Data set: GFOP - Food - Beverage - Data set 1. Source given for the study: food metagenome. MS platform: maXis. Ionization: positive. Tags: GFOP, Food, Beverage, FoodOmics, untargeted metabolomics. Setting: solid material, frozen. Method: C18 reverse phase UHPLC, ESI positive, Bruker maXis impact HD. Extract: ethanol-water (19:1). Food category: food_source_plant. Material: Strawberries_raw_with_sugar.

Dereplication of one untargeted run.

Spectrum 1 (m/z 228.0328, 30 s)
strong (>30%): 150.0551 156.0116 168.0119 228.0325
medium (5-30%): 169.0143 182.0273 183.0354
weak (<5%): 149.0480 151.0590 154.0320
C9H10NO4S+; most likely C9H9NO4S as [M+H]+. No structure assigned. Class: Benzothiazines.
Assigned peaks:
- 228.0325 = C9H10NO4S+ precursor
- 183.0354 = C8H9NO2S+•
- 182.0273 = C8H8NO2S+ (CH2O2 lost)
- 168.0119 = C7H6NO2S+ (C2H4O2 lost)
- 156.0116 = C6H6NO2S+ (C3H4O2 lost)
- 154.0320 = C7H8NOS+ (C2H2O3 lost)
- 150.0551 = C8H8NO2+ (CH2O2S lost)
Possible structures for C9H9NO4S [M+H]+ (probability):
- O=C(O)C1CSc2cc(O)c(O)cc2N1 (in silico), p=0.18
- O=C(O)C1CSc2c(O)ccc(O)c2N1 (in silico), p=0.03
- something else, p=0.79

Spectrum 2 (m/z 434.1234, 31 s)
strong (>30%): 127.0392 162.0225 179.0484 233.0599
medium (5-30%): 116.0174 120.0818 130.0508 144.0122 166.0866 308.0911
C16H24N3O9S+; most likely C16H23N3O9S as [M+H]+. No structure assigned. Class: Carboxylic acids and derivatives.
Assigned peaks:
- 308.0911 = C10H18N3O6S+ (C6H6O3 lost)
- 179.0484 = C5H11N2O3S+
- 166.0866 = C9H12NO2+
- 162.0225 = C5H8NO3S+
- 144.0122 = C5H6NO2S+
- 130.0508 = C5H8NO3+
- 127.0392 = C6H7O3+
- 120.0818 = C8H10N+
- 116.0174 = C4H6NOS+

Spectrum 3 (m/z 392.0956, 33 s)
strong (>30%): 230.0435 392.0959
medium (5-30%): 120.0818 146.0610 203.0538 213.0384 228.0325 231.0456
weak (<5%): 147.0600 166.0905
C16H19NNaO9+; most likely C16H19NO9 as [M+Na]+. No structure assigned.
Assigned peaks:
- 392.0959 = C16H19NNaO9+ precursor
- 230.0435 = C10H9NNaO4+ (C6H10O5 lost)
- 213.0384 = C7H10NaO6+ (C9H9NO3 lost)
- 203.0538 = C6H12NaO6+ (C10H7NO3 lost)
- 146.0610 = C9H8NO+
- 120.0818 = C8H10N+
Possible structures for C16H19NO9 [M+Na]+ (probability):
- O=C(O)CC1(OC2OC(CO)C(O)C(O)C2O)C(=O)Nc2ccccc21, p=0.16
- something else, p=0.84

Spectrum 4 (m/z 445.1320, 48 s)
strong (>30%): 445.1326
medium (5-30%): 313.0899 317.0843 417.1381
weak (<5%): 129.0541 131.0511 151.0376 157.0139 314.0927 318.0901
C17H26NaO12+; most likely C17H26O12 as [M+Na]+. No structure assigned.
Assigned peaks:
- 445.1326 = C17H26NaO12+ precursor
- 417.1381 = C16H26NaO11+ (CO lost)
- 317.0843 = C11H18NaO9+ (C6H8O3 lost)
- 313.0899 = C12H18NaO8+ (C5H8O4 lost)
- 157.0139 = C6H5O5+
- 151.0376 = C6H8NaO3+
- 129.0541 = C6H9O3+
Possible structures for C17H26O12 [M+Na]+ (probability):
- CC1=C(OC2OC(COC3OCC(O)C(O)C3O)C(O)C(O)C2O)C(=O)C(C)O1 (in silico), p=0.21
- something else, p=0.79

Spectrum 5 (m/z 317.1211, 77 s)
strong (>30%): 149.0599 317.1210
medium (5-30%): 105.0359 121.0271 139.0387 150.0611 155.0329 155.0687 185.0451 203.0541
C12H22NaO8+; most likely C12H22O8 as [M+Na]+. No structure assigned.
Assigned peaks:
- 317.1210 = C12H22NaO8+ precursor
- 203.0541 = C6H12NaO6+ (C6H10O2 lost)
- 155.0687 = C6H12NaO3+ (C6H10O5 lost)
- 155.0329 = C5H8NaO4+ (C7H14O4 lost)
- 149.0599 = C9H9O2+ (C3H13NaO6 lost)
- 139.0387 = C7H7O3+ (C5H15NaO5 lost)
- 121.0271 = C5H6NaO2+ (C7H16O6 lost)

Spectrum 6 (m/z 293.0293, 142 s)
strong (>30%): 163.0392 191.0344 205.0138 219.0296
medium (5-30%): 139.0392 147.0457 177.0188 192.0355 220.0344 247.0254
Composition C13H9O8+; not identified further.
Assigned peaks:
- 247.0254 = C12H7O6+ (CH2O2 lost)
- 219.0296 = C11H7O5+ (C2H2O3 lost)
- 191.0344 = C10H7O4+ (C3H2O4 lost)
- 177.0188 = C9H5O4+ (C4H4O4 lost)
- 163.0392 = C9H7O3+ (C4H2O5 lost)

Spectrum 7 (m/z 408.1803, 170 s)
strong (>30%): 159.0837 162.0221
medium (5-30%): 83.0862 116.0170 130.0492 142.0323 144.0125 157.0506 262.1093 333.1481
C16H30N3O7S+; most likely C16H29N3O7S as [M+H]+. No structure assigned. Class: Carboxylic acids and derivatives.
Assigned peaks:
- 333.1481 = C14H25N2O5S+ (C2H5NO2 lost)
- 162.0221 = C5H8NO3S+
- 159.0837 = C8H15OS+
- 157.0506 = C7H9O4+
- 144.0125 = C5H6NO2S+
- 142.0323 = C6H8NOS+
- 116.0170 = C4H6NOS+
- 83.0862 = C6H11+
Possible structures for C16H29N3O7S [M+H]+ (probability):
- CCCC(CCO)SCC(NC(=O)CCC(N)C(=O)O)C(=O)NCC(=O)O, p=0.30
- something else, p=0.70

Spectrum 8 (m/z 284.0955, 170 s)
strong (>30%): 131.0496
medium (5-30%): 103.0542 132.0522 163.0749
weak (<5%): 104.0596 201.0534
Composition C13H18NO4S+; not identified further. Class: Carboxylic acids and derivatives.
Assigned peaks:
- 163.0749 = C10H11O2+ (C3H7NO2S lost)
- 131.0496 = C9H7O+ (C4H11NO3S lost)
- 103.0542 = C8H7+ (C5H11NO4S lost)

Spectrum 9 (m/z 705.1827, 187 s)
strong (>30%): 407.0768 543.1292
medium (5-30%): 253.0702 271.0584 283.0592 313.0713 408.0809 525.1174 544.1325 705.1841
Composition C36H33O15+; not identified further.
Assigned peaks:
- 705.1841 = C36H33O15+ precursor
- 543.1292 = C30H23O10+ (C6H10O5 lost)
- 525.1174 = C30H21O9+ (C6H12O6 lost)
- 407.0768 = C22H15O8+
- 313.0713 = C17H13O6+
Possible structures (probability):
- OCC1OC(Oc2cc3c(O)cc(O)c(C4c5c(O)cc(O)cc5OC(c5ccc(O)cc5)C4O)c3[o+]c2-c2ccc(O)cc2)C(O)C(O)C1O as [M]+, p=0.30
- Diinsinin, O=C1CC(c2ccc(O)cc2)Oc2c1c(O)cc1c2C2CC(c3ccc(O)c(O)c3)(Oc3cc(OC4OC(CO)C(O)C(O)C4O)cc(O)c32)O1 as [M+H]+, p=0.03
- something else, p=0.67

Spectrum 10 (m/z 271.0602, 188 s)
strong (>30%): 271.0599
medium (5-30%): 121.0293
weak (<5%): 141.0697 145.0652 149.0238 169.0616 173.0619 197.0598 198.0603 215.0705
Composition C15H11O5+; not identified further. Class: Flavonoids.
Assigned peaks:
- 271.0599 = C15H11O5+ precursor
- 215.0705 = C13H11O3+ (C2O2 lost)
- 197.0598 = C13H9O2+ (C2H2O3 lost)
- 149.0238 = C8H5O3+ (C7H6O2 lost)
- 141.0697 = C11H9+ (C4H2O5 lost)
- 121.0293 = C7H5O2+ (C8H6O3 lost)

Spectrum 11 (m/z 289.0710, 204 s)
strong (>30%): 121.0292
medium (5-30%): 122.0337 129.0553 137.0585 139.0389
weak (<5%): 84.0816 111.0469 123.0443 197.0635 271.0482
C15H13O6+; most likely C15H12O6 as [M+H]+. No structure assigned.
Assigned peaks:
- 139.0389 = C7H7O3+ (C8H6O3 lost)
- 121.0292 = C7H5O2+ (C8H8O4 lost)
Possible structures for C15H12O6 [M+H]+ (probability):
- O=C(Cc1c(O)cc(O)cc1O)C(=O)c1ccc(O)cc1, p=0.16
- 2-(4-hydroxyphenyl)chromene-2,3,5,7-tetrol, OC1=Cc2c(O)cc(O)cc2OC1(O)c1ccc(O)cc1, p=0.07
- O=C1C=C(O)C2=C(O)CC(O)(c3ccc(O)cc3)OC2=C1, p=0.06
- 2,4,4',6-tetrahydroxydibenzoylmethane, O=C(CC(=O)c1c(O)cc(O)cc1O)c1ccc(O)cc1, p=0.03
- something else, p=0.68

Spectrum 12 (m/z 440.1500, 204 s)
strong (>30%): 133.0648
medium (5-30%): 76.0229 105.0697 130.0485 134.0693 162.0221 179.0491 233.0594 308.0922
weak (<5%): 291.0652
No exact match. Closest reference: a known compound, COc1cc(CNC(CCC(=O)NC(CS)C(=O)NCC(=O)O)C(=O)O)cc(OC)c1O ([M+H]+ 474.1541), shifted by -34.0055 (-H2O2). So [M+H]+ of C19H25N3O7S. Reads as H2O2 fewer. The link is tentative.
Assigned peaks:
- 233.0594 = C8H13N2O4S+
- 162.0221 = C5H8NO3S+
- 133.0648 = C9H9O+

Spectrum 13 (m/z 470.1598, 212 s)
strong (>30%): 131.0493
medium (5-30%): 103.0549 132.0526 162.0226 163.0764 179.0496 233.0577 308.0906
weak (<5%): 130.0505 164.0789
C20H28N3O8S+; most likely C20H27N3O8S as [M+H]+. No structure assigned. Class: Carboxylic acids and derivatives.
Assigned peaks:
- 163.0764 = C10H11O2+
- 162.0226 = C5H8NO3S+
- 131.0493 = C9H7O+
- 103.0549 = C8H7+
Possible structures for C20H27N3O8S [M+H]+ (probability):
- COc1cc(C=CCSCC(NC(=O)CCC(N)C(=O)O)C(=O)NCC(=O)O)ccc1O, p=0.23
- COc1cc(C=CCNC(CCC(=O)NC(CS)C(=O)NCC(=O)O)C(=O)O)ccc1O (in silico), p=0.05
- something else, p=0.72

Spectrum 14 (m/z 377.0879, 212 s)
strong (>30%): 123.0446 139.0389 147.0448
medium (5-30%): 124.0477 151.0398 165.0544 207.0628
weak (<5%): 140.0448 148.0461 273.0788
C18H17O9+; most likely C18H16O9 as [M+H]+. No structure assigned. Class: Flavonoids.
Assigned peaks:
- 165.0544 = C9H9O3+
- 151.0398 = C8H7O3+
- 147.0448 = C9H7O2+
- 139.0389 = C7H7O3+
- 123.0446 = C7H7O2+
Possible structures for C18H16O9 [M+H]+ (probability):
- O=C(O)CC(=O)OC1Cc2c(O)cc(O)cc2OC1c1ccc(O)c(O)c1 (in silico), p=0.18
- something else, p=0.82

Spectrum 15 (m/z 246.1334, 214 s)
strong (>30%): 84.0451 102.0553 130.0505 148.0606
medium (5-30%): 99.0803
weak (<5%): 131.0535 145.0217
Level 2: Glu-C6:0 | C11H19NO5 | [M+H]+ | OC(=O)CCC(NC(=O)CCCCC)C(=O)O.
Assigned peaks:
- 148.0606 = C5H10NO4+ (C6H10O lost)
- 130.0505 = C5H8NO3+ (C6H12O2 lost)
- 102.0553 = C4H8NO2+ (C7H12O3 lost)
- 99.0803 = C6H11O+ (C5H9NO4 lost)
- 84.0451 = C4H6NO+ (C7H14O4 lost)

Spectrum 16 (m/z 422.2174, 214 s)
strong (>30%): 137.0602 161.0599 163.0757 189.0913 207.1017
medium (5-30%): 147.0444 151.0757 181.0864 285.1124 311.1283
C22H32NO7+; most likely C22H28O7 as [M+NH4]+. No structure assigned.
Assigned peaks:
- 311.1283 = C19H19O4+ (C3H13NO3 lost)
- 207.1017 = C12H15O3+
- 189.0913 = C12H13O2+
- 181.0864 = C10H13O3+
- 163.0757 = C10H11O2+
- 161.0599 = C10H9O2+
- 151.0757 = C9H11O2+
- 147.0444 = C9H7O2+
- 137.0602 = C8H9O2+

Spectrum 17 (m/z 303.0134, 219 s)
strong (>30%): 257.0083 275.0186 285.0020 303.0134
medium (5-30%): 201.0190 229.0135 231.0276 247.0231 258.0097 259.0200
Ellagic acid, C14H6O8, [M+H]+, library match (level 2). SMILES O=c1oc2c(O)c(O)cc3c(=O)oc4c(O)c(O)cc1c4c23. Compound class: Tannins.
Assigned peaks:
- 303.0134 = C14H7O8+ precursor
- 275.0186 = C13H7O7+ (CO lost)

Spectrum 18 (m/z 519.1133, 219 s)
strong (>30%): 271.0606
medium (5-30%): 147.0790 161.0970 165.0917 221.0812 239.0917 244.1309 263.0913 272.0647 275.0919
Composition C24H23O13+; not identified further.
Assigned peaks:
- 275.0919 = C15H15O5+
- 271.0606 = C15H11O5+
- 263.0913 = C14H15O5+
- 239.0917 = C12H15O5+
- 221.0812 = C12H13O4+
- 165.0917 = C10H13O2+
- 161.0970 = C11H13O+

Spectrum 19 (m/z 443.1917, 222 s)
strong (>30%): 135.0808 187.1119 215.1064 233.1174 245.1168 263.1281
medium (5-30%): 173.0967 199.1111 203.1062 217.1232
C21H31O10+; most likely C21H30O10 as [M+H]+. No structure assigned. Class: Prenol lipids.
Assigned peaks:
- 263.1281 = C15H19O4+ (C6H12O6 lost)
- 233.1174 = C14H17O3+
- 217.1232 = C14H17O2+
- 215.1064 = C14H15O2+
- 187.1119 = C13H15O+
- 173.0967 = C12H13O+
- 135.0808 = C9H11O+
Possible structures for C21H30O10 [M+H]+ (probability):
- CC(C=CC1(O)C(C)=CC(=O)CC1(C)COC1OC(CO)C(O)C(O)C1O)=CC(=O)O, p=0.08
- CC(C=CC1(O)C(COC2OC(CO)C(O)C(O)C2O)=CC(=O)CC1(C)C)=CC(=O)O, p=0.05
- something else, p=0.87

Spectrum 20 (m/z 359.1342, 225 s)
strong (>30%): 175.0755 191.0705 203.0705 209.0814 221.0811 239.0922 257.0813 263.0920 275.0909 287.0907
C16H23O9+; most likely C16H22O9 as [M+H]+. No structure assigned.
Assigned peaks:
- 263.0920 = C14H15O5+ (C2H8O4 lost)
- 257.0813 = C15H13O4+ (CH10O5 lost)
- 239.0922 = C12H15O5+ (C4H8O4 lost)
- 221.0811 = C12H13O4+ (C4H10O5 lost)
- 209.0814 = C11H13O4+ (C5H10O5 lost)
- 191.0705 = C11H11O3+ (C5H12O6 lost)
- 175.0755 = C11H11O2+ (C5H12O7 lost)

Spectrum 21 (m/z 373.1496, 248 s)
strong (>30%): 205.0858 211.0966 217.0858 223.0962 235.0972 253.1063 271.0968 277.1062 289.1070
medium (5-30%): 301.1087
C17H25O9+; most likely C17H24O9 as [M+H]+. No structure assigned.
Assigned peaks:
- 301.1087 = C17H17O5+ (H8O4 lost)
- 289.1070 = C16H17O5+ (CH8O4 lost)
- 271.0968 = C16H15O4+ (CH10O5 lost)
- 235.0972 = C13H15O4+ (C4H10O5 lost)
- 223.0962 = C12H15O4+ (C5H10O5 lost)
- 211.0966 = C11H15O4+ (C6H10O5 lost)
- 205.0858 = C12H13O3+ (C5H12O6 lost)
Possible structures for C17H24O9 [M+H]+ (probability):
- CC(C)CC(=O)c1c(O)cc(O)c(C2OC(CO)C(O)C(O)C2O)c1O (in silico), p=0.10
- CCC(C)C(=O)c1c(O)cc(O)c(C2OC(CO)C(O)C(O)C2O)c1O (in silico), p=0.06
- something else, p=0.84

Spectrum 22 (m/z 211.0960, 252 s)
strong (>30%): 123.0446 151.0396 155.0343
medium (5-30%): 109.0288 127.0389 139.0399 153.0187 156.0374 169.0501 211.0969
C11H15O4+; most likely C11H14O4 as [M+H]+. No structure assigned. Class: Organooxygen compounds.
Assigned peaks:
- 211.0969 = C11H15O4+ precursor
- 169.0501 = C8H9O4+ (C3H6 lost)
- 155.0343 = C7H7O4+ (C4H8 lost)
- 153.0187 = C7H5O4+ (C4H10 lost)
- 151.0396 = C8H7O3+ (C3H8O lost)
- 139.0399 = C7H7O3+ (C4H8O lost)
- 127.0389 = C6H7O3+ (C5H8O lost)
- 123.0446 = C7H7O2+ (C4H8O2 lost)
- 109.0288 = C6H5O2+ (C5H10O2 lost)
Possible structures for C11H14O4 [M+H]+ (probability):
- phlorisovalerophenone, CC(C)CC(=O)c1c(O)cc(O)cc1O, p=0.33
- something else, p=0.67

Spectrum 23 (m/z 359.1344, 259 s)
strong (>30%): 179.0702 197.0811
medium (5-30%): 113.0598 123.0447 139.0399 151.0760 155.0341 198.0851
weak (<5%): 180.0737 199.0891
C16H23O9+; most likely C16H22O9 as [M+H]+. No structure assigned. Class: Organooxygen compounds.
Assigned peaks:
- 197.0811 = C10H13O4+ (C6H10O5 lost)
- 179.0702 = C10H11O3+ (C6H12O6 lost)
- 155.0341 = C7H7O4+
- 151.0760 = C9H11O2+
- 139.0399 = C7H7O3+
- 123.0447 = C7H7O2+
- 113.0598 = C6H9O2+

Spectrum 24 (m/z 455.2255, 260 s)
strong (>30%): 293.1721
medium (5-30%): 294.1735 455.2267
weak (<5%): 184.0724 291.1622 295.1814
C21H36NaO9+; most likely C21H36O9 as [M+Na]+. No structure assigned.
Assigned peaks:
- 455.2267 = C21H36NaO9+ precursor
- 293.1721 = C15H26NaO4+ (C6H10O5 lost)
Possible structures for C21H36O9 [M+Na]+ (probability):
- Glucosyl (2E,6E,10x)-10,11-dihydroxy-2,6-farnesadienoate, CC(=CC(=O)OC1OC(CO)C(O)C(O)C1O)CCC=C(C)CCC(O)C(C)(C)O, p=0.16
- something else, p=0.84

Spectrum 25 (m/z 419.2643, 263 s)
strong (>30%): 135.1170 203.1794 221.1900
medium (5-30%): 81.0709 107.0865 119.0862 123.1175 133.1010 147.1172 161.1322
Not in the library, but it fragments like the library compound (CC(O)CCC1C(COC2OC(CO)C(O)C(O)C2O)CC(O)CC1(C)C) offset by +26.0157 = +C2H2. Ion C21H39O8+, neutral C21H38O8. The formula is firmer than the structure.
Assigned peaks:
- 221.1900 = C15H25O+ (C6H14O7 lost)
- 203.1794 = C15H23+
- 161.1322 = C12H17+
- 147.1172 = C11H15+
- 135.1170 = C10H15+
- 133.1010 = C10H13+
- 123.1175 = C9H15+
- 119.0862 = C9H11+
- 107.0865 = C8H11+
- 81.0709 = C6H9+

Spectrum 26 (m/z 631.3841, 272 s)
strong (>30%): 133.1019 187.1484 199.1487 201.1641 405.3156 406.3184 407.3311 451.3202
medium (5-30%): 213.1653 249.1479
Composition C36H55O9+; not identified further.
Assigned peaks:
- 407.3311 = C29H43O+
- 405.3156 = C29H41O+
- 213.1653 = C16H21+
- 201.1641 = C15H21+
- 199.1487 = C15H19+
- 187.1484 = C14H19+
- 133.1019 = C10H13+

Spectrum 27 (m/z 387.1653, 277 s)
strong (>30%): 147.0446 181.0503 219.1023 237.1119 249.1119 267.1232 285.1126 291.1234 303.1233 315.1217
C18H27O9+; most likely C18H26O9 as [M+H]+. No structure assigned.
Assigned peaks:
- 303.1233 = C17H19O5+ (CH8O4 lost)
- 291.1234 = C16H19O5+ (C2H8O4 lost)
- 285.1126 = C17H17O4+ (CH10O5 lost)
- 267.1232 = C14H19O5+ (C4H8O4 lost)
- 249.1119 = C14H17O4+ (C4H10O5 lost)
- 237.1119 = C13H17O4+ (C5H10O5 lost)
- 219.1023 = C13H15O3+ (C5H12O6 lost)
- 181.0503 = C9H9O4+
- 147.0446 = C9H7O2+
Possible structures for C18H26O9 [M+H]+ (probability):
- CC(C)CCC(=O)c1c(O)cc(O)c(C2OC(CO)C(O)C(O)C2O)c1O (in silico), p=0.08
- CCCCCC(=O)c1c(O)cc(O)c(C2OC(CO)C(O)C(O)C2O)c1O (in silico), p=0.03
- something else, p=0.89

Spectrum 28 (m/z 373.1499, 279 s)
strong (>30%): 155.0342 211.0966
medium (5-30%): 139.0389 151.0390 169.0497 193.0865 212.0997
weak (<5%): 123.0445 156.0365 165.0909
C17H25O9+; most likely C17H24O9 as [M+H]+. No structure assigned. Class: Organooxygen compounds.
Assigned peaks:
- 211.0966 = C11H15O4+ (C6H10O5 lost)
- 193.0865 = C11H13O3+ (C6H12O6 lost)
- 169.0497 = C8H9O4+
- 155.0342 = C7H7O4+
- 151.0390 = C8H7O3+
- 139.0389 = C7H7O3+
Possible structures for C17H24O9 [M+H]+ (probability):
- 1-[(3-methylbutanoyl)phloroglucinyl]-glucopyranoside, CC(C)CC(=O)c1c(O)cc(O)cc1OC1OC(CO)C(O)C(O)C1O, p=0.07
- CC(C)CC(=O)c1c(O)cc(OC2OC(CO)C(O)C(O)C2O)cc1O (in silico), p=0.05
- multifidol glucoside, CCC(C)C(=O)c1c(O)cc(O)cc1OC1OC(CO)C(O)C(O)C1O, p=0.04
- something else, p=0.84

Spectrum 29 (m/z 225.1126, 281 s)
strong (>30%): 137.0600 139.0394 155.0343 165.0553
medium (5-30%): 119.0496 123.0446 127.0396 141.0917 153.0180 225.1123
Composition C12H17O4+; not identified further. Class: Organooxygen compounds.
Assigned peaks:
- 225.1123 = C12H17O4+ precursor
- 165.0553 = C9H9O3+ (C3H8O lost)
- 155.0343 = C7H7O4+ (C5H10 lost)
- 153.0180 = C7H5O4+ (C5H12 lost)
- 141.0917 = C8H13O2+ (C4H4O2 lost)
- 139.0394 = C7H7O3+ (C5H10O lost)
- 137.0600 = C8H9O2+ (C4H8O2 lost)
- 127.0396 = C6H7O3+ (C6H10O lost)
- 123.0446 = C7H7O2+ (C5H10O2 lost)
- 119.0496 = C8H7O+ (C4H10O3 lost)

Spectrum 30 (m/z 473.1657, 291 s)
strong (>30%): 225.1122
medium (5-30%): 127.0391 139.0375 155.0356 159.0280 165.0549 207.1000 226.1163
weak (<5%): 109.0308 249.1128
C21H29O12+; most likely C21H28O12 as [M+H]+. No structure assigned. Class: Organooxygen compounds.
Assigned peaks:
- 249.1128 = C14H17O4+
- 225.1122 = C12H17O4+
- 165.0549 = C9H9O3+
- 127.0391 = C6H7O3+

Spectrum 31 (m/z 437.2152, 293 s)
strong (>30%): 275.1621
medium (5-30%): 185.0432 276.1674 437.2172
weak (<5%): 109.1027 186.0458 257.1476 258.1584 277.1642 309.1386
C21H34NaO8+; most likely C21H34O8 as [M+Na]+. No structure assigned.
Assigned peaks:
- 437.2172 = C21H34NaO8+ precursor
- 275.1621 = C15H24NaO3+ (C6H10O5 lost)
- 185.0432 = C6H10NaO5+

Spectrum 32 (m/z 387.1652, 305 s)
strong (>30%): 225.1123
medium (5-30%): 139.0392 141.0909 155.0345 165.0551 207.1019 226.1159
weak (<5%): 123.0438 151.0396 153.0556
C18H27O9+; most likely C18H26O9 as [M+H]+. No structure assigned. Class: Organooxygen compounds.
Assigned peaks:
- 225.1123 = C12H17O4+ (C6H10O5 lost)
- 207.1019 = C12H15O3+ (C6H12O6 lost)
- 165.0551 = C9H9O3+
- 155.0345 = C7H7O4+
- 141.0909 = C8H13O2+
- 139.0392 = C7H7O3+

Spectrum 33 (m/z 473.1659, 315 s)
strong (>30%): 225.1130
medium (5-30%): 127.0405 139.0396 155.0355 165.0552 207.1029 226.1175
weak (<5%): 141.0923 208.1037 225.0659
Composition C21H29O12+; not identified further. Class: Organooxygen compounds.
Assigned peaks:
- 225.1130 = C12H17O4+
- 207.1029 = C12H15O3+
- 165.0552 = C9H9O3+
- 139.0396 = C7H7O3+

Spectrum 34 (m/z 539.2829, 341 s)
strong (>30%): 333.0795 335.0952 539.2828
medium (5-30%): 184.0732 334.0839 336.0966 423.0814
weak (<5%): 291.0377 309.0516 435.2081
C26H44NaO10+; most likely C26H44O10 as [M+Na]+. No structure assigned. Class: Prenol lipids.
Assigned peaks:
- 539.2828 = C26H44NaO10+ precursor
- 335.0952 = C11H20NaO10+
- 333.0795 = C11H18NaO10+
- 184.0732 = C9H12O4+•
Possible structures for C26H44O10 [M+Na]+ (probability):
- CC1CCC(C(C)(C)OC2OC(COC3OCC(O)C(O)C3O)C(O)C(O)C2O)CC2=C1CCC2C, p=0.18
- C=CC(C)(CCC=C(C)CCC=C(C)C)OC1OC(COC2OCC(O)C(O)C2O)C(O)C(O)C1O (in silico), p=0.17
- something else, p=0.65

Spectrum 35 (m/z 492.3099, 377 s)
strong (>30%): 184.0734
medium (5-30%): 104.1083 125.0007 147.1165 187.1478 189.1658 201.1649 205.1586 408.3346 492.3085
lysophosphatidylcholine; LPC 16:2; C24H46NO7P; [M+H]+.
Assigned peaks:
- 492.3085 = C24H47NO7P+ precursor
- 205.1586 = C14H21O+
- 201.1649 = C15H21+
- 187.1478 = C14H19+
- 184.0734 = C5H15NO4P+
- 147.1165 = C11H15+
- 125.0007 = C2H6O4P+

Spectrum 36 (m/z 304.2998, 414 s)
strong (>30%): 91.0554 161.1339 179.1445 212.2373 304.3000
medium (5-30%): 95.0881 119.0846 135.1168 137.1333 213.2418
Composition C21H38N+; not identified further. Class: Benzene and substituted derivatives.
Assigned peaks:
- 304.3000 = C21H38N+ precursor
- 212.2373 = C14H30N+ (C7H8 lost)
- 161.1339 = C12H17+ (C9H21N lost)
- 137.1333 = C10H17+ (C11H21N lost)
- 135.1168 = C10H15+ (C11H23N lost)
- 91.0554 = C7H7+

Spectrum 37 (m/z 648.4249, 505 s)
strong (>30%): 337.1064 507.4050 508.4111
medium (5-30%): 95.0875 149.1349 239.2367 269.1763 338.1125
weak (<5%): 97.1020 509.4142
Composition C33H63NO9P+; not identified further. Class: Glycerophospholipids.
Assigned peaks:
- 507.4050 = C31H55O5+ (C2H8NO4P lost)
- 337.1064 = C13H22O8P+
- 269.1763 = C15H25O4+
- 239.2367 = C16H31O+
- 97.1020 = C7H13+

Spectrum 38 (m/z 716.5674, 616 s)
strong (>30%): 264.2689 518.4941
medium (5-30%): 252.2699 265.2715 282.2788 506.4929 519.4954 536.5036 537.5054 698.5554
C40H77NO9, seen as [M+H]+: HexCer 34:1;O3. Compound class: hexosylceramide.
Assigned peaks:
- 536.5036 = C34H66NO3+ (C6H12O6 lost)
- 506.4929 = C33H64NO2+
- 264.2689 = C18H34N+
- 252.2699 = C17H34N+
